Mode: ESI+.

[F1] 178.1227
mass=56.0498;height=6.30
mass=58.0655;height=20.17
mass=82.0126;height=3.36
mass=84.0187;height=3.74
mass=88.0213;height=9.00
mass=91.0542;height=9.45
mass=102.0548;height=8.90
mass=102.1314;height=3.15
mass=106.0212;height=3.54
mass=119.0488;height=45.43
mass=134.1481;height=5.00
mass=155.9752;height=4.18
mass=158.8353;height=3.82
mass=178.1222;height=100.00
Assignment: Ion formula C11H16NO+; adduct and structure open. RT = 2.3 min.
Fragment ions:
  56.0498: C3H6N+
  58.0655: C3H8N+
  91.0542: C7H7+ loss of C4H9NO
  119.0488: C8H7O+ loss of C3H9N
  178.1222: C11H16NO+ precursor
Ranked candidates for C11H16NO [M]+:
  25% trimethyl(phenacyl)azanium, C[N+](C)(C)CC(=O)c1ccccc1
  11% (2-formylphenyl)methyl-trimethylazanium, C[N+](C)(C)Cc1ccccc1C=O
  5% trimethyl-(4-methylbenzoyl)azanium, Cc1ccc(C(=O)[N+](C)(C)C)cc1
  59% something else

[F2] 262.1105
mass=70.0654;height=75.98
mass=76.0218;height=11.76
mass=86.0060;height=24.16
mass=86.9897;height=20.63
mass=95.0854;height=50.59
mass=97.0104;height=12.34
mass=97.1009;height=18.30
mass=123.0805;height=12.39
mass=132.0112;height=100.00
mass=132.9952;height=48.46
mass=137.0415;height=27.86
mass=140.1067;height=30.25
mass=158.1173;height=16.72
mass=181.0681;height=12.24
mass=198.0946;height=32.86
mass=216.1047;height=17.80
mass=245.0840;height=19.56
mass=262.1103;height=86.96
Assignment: C11H20NO4S+; most likely C11H19NO4S as [M+H]+. No structure assigned. Likely class: Carboxylic acids and derivatives. RT = 2.4 min.
Fragment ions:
  70.0654: C4H8N+
  76.0218: C2H6NS+
  86.0060: C3H4NS+
  86.9897: C3H3OS+
  95.0854: C7H11+
  97.0104: C5H5S+
  97.1009: C7H13+
  123.0805: C8H11O+
  132.0112: C4H6NO2S+
  132.9952: C4H5O3S+
  137.0415: C8H9S+
  140.1067: C8H14NO+
  158.1173: C8H16NO2+
  181.0681: C10H13OS+ loss of CH7NO3
  198.0946: C10H16NOS+ loss of CH2O2 + H2O
  216.1047: C10H18NO2S+ loss of CH2O2
  245.0840: C11H17O4S+ loss of NH3
  262.1103: C11H20NO4S+ precursor
Ranked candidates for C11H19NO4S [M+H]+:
  19% O=C(O)CCCCCCC1NC(C(=O)O)CS1 (in silico)
  81% something else

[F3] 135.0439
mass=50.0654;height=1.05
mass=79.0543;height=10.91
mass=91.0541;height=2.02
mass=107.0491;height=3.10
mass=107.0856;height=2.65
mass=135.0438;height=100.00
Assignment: Ion formula C8H7O2+; adduct and structure open. RT = 2.4 min.
Fragment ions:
  79.0543: C6H7+ loss of C2O2
  91.0541: C7H7+ loss of CO2
  107.0491: C7H7O+ loss of CO
  135.0438: C8H7O2+ precursor
Ranked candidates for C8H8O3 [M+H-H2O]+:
  16% 4-Methylsalicylic acid, Cc1ccc(C(=O)O)c(O)c1
  5% 4-hydroxy-3-methylbenzoic acid, Cc1cc(C(=O)O)ccc1O
  4% 3-Methylsalicylic acid, Cc1cccc(C(=O)O)c1O
  4% 5-Methylsalicylic acid, Cc1ccc(O)c(C(=O)O)c1
  3% 6-Methylsalicylic acid, Cc1cccc(O)c1C(=O)O
  68% something else

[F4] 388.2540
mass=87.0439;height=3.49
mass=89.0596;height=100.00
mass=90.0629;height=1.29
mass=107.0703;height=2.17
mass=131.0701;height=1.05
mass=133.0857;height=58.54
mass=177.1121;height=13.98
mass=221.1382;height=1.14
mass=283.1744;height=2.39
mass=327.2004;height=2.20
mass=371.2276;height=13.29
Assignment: C16H34O9, seen as [M+NH4]+; assigned to Octaethylene glycol, OCCOCCOCCOCCOCCOCCOCCOCCO. RT = 2.5 min.
Fragment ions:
  89.0596: C4H9O2+ (*CCOCCO)
  133.0857: C6H13O3+ (*CCOCCOCCO)
  177.1121: C8H17O4+ (*CCOCCOCCOCCO)
  371.2276: C16H35O9+ loss of NH3
Ranked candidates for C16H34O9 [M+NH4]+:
  90% Octaethylene glycol, OCCOCCOCCOCCOCCOCCOCCOCCO
  10% something else

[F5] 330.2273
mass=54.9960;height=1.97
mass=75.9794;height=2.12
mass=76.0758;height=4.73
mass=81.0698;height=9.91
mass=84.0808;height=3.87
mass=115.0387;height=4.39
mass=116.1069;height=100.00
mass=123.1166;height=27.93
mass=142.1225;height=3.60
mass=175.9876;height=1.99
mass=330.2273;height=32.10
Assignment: C17H32NO5+; most likely C17H31NO5 as [M+H]+. No structure assigned. Likely class: Fatty Acyls. RT = 2.6 min.
Fragment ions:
  76.0758: C3H10NO+
  81.0698: C6H9+
  115.0387: C5H7O3+
  116.1069: C6H14NO+
  123.1166: C9H15+
  330.2273: C17H32NO5+ precursor
Ranked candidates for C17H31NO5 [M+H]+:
  9% COCCN1C(C)(C)CC(OC(=O)CCCC(=O)O)CC1(C)C (in silico)
  6% COCCN1C(C)(C)CC(OC(=O)CCC(=O)OC)CC1(C)C (in silico)
  85% something else

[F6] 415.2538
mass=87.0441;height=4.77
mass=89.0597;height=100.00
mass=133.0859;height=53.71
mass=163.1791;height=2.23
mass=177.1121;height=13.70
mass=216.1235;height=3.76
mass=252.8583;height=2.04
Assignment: C18H38O10, seen as [M+H]+; assigned to Nonaethylene glycol, OCCOCCOCCOCCOCCOCCOCCOCCOCCO. Likely class: Organooxygen compounds. RT = 2.6 min.
Fragment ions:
  87.0441: C4H7O2+
  89.0597: C4H9O2+ (*CCOCCO)
  133.0859: C6H13O3+ (*CCOCCOCCO)
  177.1121: C8H17O4+ (*CCOCCOCCOCCO)
Ranked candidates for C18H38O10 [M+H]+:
  92% Nonaethylene glycol, OCCOCCOCCOCCOCCOCCOCCOCCOCCO
  8% something else

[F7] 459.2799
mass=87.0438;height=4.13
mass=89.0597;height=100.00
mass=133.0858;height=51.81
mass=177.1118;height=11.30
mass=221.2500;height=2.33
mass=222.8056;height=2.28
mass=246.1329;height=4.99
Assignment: C20H42O11, seen as [M+H]+; assigned to decaethylene glycol, OCCOCCOCCOCCOCCOCCOCCOCCOCCOCCO. Likely class: Organooxygen compounds. RT = 2.8 min.
Fragment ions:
  87.0438: C4H7O2+
  89.0597: C4H9O2+ (*CCOCCO)
  133.0858: C6H13O3+ (*CCOCCOCCO)
  177.1118: C8H17O4+ (*CCOCCOCCOCCO)
Ranked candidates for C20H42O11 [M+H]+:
  91% decaethylene glycol, OCCOCCOCCOCCOCCOCCOCCOCCOCCOCCO
  9% something else

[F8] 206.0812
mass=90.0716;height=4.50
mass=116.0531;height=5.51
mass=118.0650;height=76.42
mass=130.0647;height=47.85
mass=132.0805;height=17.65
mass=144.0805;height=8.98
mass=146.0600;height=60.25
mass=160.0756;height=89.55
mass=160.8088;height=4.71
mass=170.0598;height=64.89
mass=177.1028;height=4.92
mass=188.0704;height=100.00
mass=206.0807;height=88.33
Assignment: Neutral formula C11H11NO3 ([M+H]+); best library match Indolelactic acid, SMILES O=C(O)C(O)Cc1c[nH]c2ccccc12. RT = 2.8 min.
Fragment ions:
  118.0650: C8H8N+ (*c1c[nH]c2ccccc12)
  130.0647: C9H8N+ indolylmethyl (quinolinium)
  132.0805: C9H10N+ (*Cc1c[nH]c2ccccc12)
  144.0805: C10H10N+ loss of CH2O3
  146.0600: C9H8NO+ loss of C2H4O2
  160.0756: C10H10NO+ loss of CH2O2
  170.0598: C11H8NO+ loss of 2 H2O
  188.0704: C11H10NO2+ loss of H2O
  206.0807: C11H12NO3+ precursor

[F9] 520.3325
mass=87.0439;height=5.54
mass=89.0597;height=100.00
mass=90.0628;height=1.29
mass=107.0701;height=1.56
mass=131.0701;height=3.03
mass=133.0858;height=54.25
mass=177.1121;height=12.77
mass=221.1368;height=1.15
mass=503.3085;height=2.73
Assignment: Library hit: undecaethylene glycol; C22H46O12; [M+NH4]+; C(COCCOCCO)OCCOCCOCCOCCOCCOCCOCCOCCO. RT = 2.9 min.
Fragment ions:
  87.0439: C4H7O2+
  89.0597: C4H9O2+ (*CCOCCO)
  131.0701: C6H11O3+
  133.0858: C6H13O3+ (*CCOCCOCCO)
  177.1121: C8H17O4+ (*CCOCCOCCOCCO)

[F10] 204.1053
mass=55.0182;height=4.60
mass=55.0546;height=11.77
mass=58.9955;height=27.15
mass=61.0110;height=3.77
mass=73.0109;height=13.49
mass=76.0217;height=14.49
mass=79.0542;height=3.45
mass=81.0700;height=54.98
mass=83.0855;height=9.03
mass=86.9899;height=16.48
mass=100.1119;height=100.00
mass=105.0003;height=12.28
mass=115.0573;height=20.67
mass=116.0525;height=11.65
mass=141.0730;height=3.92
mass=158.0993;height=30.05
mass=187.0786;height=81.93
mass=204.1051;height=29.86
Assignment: C9H18NO2S+; most likely C9H17NO2S as [M+H]+. No structure assigned. RT = 2.9 min.
Fragment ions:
  55.0182: C3H3O+
  55.0546: C4H7+
  58.9955: C2H3S+
  73.0109: C3H5S+
  76.0217: C2H6NS+
  81.0700: C6H9+
  83.0855: C6H11+
  86.9899: C3H3OS+
  100.1119: C6H14N+
  105.0003: C3H5O2S+ loss of C6H13N
  115.0573: C6H11S+ loss of C3H7NO2
  116.0525: C5H10NS+ loss of C4H8O2
  158.0993: C8H16NS+ loss of CH2O2
  187.0786: C9H15O2S+ loss of NH3
  204.1051: C9H18NO2S+ precursor
Ranked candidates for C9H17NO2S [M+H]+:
  27% 2-pentyl-1,3-thiazolidine-4-carboxylic acid, CCCCCC1NC(C(=O)O)CS1
  12% 2-pentan-2-yl-1,3-thiazolidine-4-carboxylic acid, CCCC(C)C1NC(C(=O)O)CS1
  4% CC(C)CCC1NC(C(=O)O)CS1 (in silico)
  3% CCC(C)CC1NC(C(=O)O)CS1 (in silico)
  54% something else

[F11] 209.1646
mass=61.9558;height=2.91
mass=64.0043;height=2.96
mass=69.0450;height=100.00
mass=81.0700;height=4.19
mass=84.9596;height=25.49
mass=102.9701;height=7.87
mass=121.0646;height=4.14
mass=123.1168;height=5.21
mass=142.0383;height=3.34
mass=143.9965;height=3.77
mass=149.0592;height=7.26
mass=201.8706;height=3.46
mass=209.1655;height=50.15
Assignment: C12H21N2O+; most likely C12H20N2O as [M+H]+. No structure assigned. RT = 2.9 min.
Fragment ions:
  69.0450: C3H5N2+
  81.0700: C6H9+
  121.0646: C8H9O+ loss of C4H12N2
  123.1168: C9H15+ loss of C3H6N2O
  209.1655: C12H21N2O+ precursor
Ranked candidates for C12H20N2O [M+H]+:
  40% 1-imidazol-1-ylnonan-1-one, CCCCCCCCC(=O)n1ccnc1
  4% 3-imidazol-1-yl-4-propan-2-ylcyclohexan-1-ol, CC(C)C1CCC(O)CC1n1ccnc1
  3% 1-cyclohexyl-3-imidazol-1-ylpropan-2-ol, OC(CC1CCCCC1)Cn1ccnc1
  53% something else

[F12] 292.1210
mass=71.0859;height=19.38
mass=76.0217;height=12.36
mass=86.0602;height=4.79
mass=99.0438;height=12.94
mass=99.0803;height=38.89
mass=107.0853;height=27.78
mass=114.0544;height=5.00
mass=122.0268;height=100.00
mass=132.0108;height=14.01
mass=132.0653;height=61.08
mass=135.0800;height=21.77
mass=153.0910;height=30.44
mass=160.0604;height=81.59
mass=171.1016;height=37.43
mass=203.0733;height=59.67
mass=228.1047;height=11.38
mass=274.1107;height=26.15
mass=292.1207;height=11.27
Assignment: C12H22NO5S+; most likely C12H21NO5S as [M+H]+. No structure assigned. RT = 2.9 min.
Fragment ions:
  71.0859: C5H11+
  76.0217: C2H6NS+
  86.0602: C4H8NO+
  99.0438: C5H7O2+
  99.0803: C6H11O+
  107.0853: C8H11+
  114.0544: C5H8NO2+
  122.0268: C3H8NO2S+
  132.0108: C4H6NO2S+
  132.0653: C5H10NO3+
  135.0800: C9H11O+
  153.0910: C9H13O2+
  160.0604: C6H10NO4+
  171.1016: C9H15O3+
  203.0733: C9H15O3S+ loss of C3H7NO2
  228.1047: C11H18NO2S+ loss of CH2O2 + H2O
  274.1107: C12H20NO4S+ loss of H2O
  292.1207: C12H22NO5S+ precursor

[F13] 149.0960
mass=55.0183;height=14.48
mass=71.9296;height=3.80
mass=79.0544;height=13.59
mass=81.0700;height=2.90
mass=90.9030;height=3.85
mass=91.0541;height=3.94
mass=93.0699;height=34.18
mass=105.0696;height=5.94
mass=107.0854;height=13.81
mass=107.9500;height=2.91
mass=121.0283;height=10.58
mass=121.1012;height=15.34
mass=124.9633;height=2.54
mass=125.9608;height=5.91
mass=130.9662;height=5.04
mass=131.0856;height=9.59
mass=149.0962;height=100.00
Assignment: Ion formula C10H13O+; adduct and structure open. RT = 2.9 min.
Fragment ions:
  55.0183: C3H3O+ loss of C7H10
  79.0544: C6H7+ loss of C4H6O
  81.0700: C6H9+ loss of C4H4O
  91.0541: C7H7+ loss of C3H6O
  93.0699: C7H9+ loss of C3H4O
  105.0696: C8H9+ loss of C2H4O
  107.0854: C8H11+ loss of C2H2O
  121.1012: C9H13+ loss of CO
  131.0856: C10H11+ loss of H2O
  149.0962: C10H13O+ precursor
Ranked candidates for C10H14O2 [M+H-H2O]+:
  4% 4-cyclohexa-1,5-dien-1-ylbutanoic acid, O=C(O)CCCC1=CCCC=C1
  96% something else

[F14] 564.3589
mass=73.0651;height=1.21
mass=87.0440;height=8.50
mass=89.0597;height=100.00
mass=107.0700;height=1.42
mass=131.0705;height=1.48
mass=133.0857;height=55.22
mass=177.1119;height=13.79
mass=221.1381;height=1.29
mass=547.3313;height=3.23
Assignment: Putatively dodecaethylene glycol (C24H50O13, [M+NH4]+): OCCOCCOCCOCCOCCOCCOCCOCCOCCOCCOCCOCCO. Class: Organic oxygen compounds > Organooxygen compounds. RT = 3.0 min.
Fragment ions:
  73.0651: C4H9O+
  87.0440: C4H7O2+
  89.0597: C4H9O2+ (*CCOCCO)
  131.0705: C6H11O3+
  133.0857: C6H13O3+ (*CCOCCOCCO)
  177.1119: C8H17O4+ (*CCOCCOCCOCCO)
  221.1381: C10H21O5+ (*CCOCCOCCOCCOCCO)
  547.3313: C24H51O13+ loss of NH3

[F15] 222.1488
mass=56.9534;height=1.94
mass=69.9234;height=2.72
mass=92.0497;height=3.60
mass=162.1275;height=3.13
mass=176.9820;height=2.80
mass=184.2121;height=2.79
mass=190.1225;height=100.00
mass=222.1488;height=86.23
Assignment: Ion formula C13H20NO2+; adduct and structure open. RT = 3.0 min.
Fragment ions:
  190.1225: C12H16NO+ loss of CH4O
  222.1488: C13H20NO2+ precursor

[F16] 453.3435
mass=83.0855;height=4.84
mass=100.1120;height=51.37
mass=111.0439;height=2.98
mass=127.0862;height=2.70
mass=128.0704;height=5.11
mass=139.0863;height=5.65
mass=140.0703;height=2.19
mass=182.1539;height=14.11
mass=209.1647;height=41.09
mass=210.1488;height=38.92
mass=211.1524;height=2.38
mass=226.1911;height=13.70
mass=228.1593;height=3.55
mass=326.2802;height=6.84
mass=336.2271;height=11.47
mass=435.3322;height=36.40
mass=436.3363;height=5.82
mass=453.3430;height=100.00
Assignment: Ion formula C24H45N4O4+; adduct and structure open. Likely class: Lactams. RT = 3.0 min.
Fragment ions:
  83.0855: C6H11+
  100.1120: C6H14N+
  111.0439: C6H7O2+
  127.0862: C6H11N2O+
  128.0704: C6H10NO2+
  139.0863: C7H11N2O+
  140.0703: C7H10NO2+
  182.1539: C11H20NO+
  209.1647: C12H21N2O+
  210.1488: C12H20NO2+
  226.1911: C12H24N3O+
  228.1593: C12H22NO3+
  326.2802: C18H36N3O2+
  336.2271: C18H30N3O3+
  435.3322: C24H43N4O3+ loss of H2O
  453.3430: C24H45N4O4+ precursor

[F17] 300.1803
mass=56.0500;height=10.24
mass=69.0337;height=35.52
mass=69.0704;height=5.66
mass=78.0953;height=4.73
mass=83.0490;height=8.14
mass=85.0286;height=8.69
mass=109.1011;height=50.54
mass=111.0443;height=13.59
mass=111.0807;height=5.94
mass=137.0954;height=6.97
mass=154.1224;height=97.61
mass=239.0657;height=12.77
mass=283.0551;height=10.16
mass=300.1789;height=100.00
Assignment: Ion formula C15H26NO5+; adduct and structure open. RT = 3.0 min.
Fragment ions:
  56.0500: C3H6N+
  69.0337: C4H5O+
  69.0704: C5H9+
  83.0490: C5H7O+
  85.0286: C4H5O2+
  109.1011: C8H13+
  111.0443: C6H7O2+
  111.0807: C7H11O+
  137.0954: C9H13O+
  154.1224: C9H16NO+
  300.1789: C15H26NO5+ precursor

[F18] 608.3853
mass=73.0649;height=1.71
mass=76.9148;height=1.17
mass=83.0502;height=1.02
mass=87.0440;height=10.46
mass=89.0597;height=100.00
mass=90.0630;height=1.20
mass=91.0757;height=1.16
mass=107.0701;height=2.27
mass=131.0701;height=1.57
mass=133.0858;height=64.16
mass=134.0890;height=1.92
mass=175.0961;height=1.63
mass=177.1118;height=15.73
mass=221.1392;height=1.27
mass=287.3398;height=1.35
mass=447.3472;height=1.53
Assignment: Formula C26H54O14, ion [M+NH4]+. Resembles HO-PEG13-OH (OCCOCCOCCOCCOCCOCCOCCOCCOCCOCCOCCOCCOCCO) but not peak for peak; possibly an isomer. RT = 3.0 min.
Fragment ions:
  73.0649: C4H9O+
  87.0440: C4H7O2+
  89.0597: C4H9O2+
  133.0858: C6H13O3+
  177.1118: C8H17O4+

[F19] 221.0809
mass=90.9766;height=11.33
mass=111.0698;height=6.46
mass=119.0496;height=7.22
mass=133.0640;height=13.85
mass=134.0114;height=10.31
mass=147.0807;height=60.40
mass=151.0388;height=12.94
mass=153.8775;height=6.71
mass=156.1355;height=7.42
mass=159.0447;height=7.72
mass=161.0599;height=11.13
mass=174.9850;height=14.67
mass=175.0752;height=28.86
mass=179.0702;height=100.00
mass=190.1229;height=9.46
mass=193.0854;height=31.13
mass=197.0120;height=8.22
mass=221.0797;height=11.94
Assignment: Ion formula C12H13O4+; adduct and structure open. RT = 3.0 min.
Fragment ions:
  119.0496: C8H7O+
  133.0640: C9H9O+ loss of C3H4O3
  147.0807: C10H11O+ loss of C2H2O3
  151.0388: C8H7O3+ loss of C4H6O
  159.0447: C10H7O2+ loss of C2H6O2
  161.0599: C10H9O2+ loss of C2H4O2
  175.0752: C11H11O2+ loss of CH2O2
  179.0702: C10H11O3+ loss of C2H2O
  193.0854: C11H13O3+ loss of CO
  221.0797: C12H13O4+ precursor
Ranked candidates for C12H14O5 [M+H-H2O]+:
  26% 3-carboxy-4-methyl-5-propylene-2-furanpropanoic acid, CC=Cc1oc(CCC(=O)O)c(C(=O)O)c1C
  5% 3,4-dimethyl-5-carboxyethyl-2-furanacrylic acid, Cc1c(C=CC(=O)O)oc(CCC(=O)O)c1C
  69% something else

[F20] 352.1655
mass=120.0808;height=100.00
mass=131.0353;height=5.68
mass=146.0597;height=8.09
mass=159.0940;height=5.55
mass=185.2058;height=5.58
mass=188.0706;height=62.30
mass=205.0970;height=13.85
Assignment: [M+H]+, C20H21N3O3, NC(Cc1ccccc1)C(=O)NC(Cc1c[nH]c2ccccc12)C(=O)O, H-phe-trp-oh [level 2] Isomers are not excluded. RT = 3.1 min.
Fragment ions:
  120.0808: C8H10N+ phenylalanine immonium
  146.0597: C9H8NO+
  188.0706: C11H10NO2+ (*C(Cc1c[nH]c2ccccc12)C(=O)O)
  205.0970: C11H13N2O2+ (*NC(Cc1c[nH]c2ccccc12)C(=O)O)

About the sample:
Organism or sample type: Homo sapiens
Instrument: Q Exactive
Preparation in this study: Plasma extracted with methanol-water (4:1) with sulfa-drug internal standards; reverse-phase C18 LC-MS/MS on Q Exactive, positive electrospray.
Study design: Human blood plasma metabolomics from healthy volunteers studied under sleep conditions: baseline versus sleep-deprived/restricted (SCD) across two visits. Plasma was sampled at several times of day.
Sampling clock time: 23:15
Extract: methanol-water (4:1)
Method: C18 positive mode Q Exactive
Material: blood plasma
Clinical group: sleep deprivation
Time: Visit2
Dataset: ONR Primary - Human-Plasma
Keywords: GNPS, metabolomics, sleep, humans
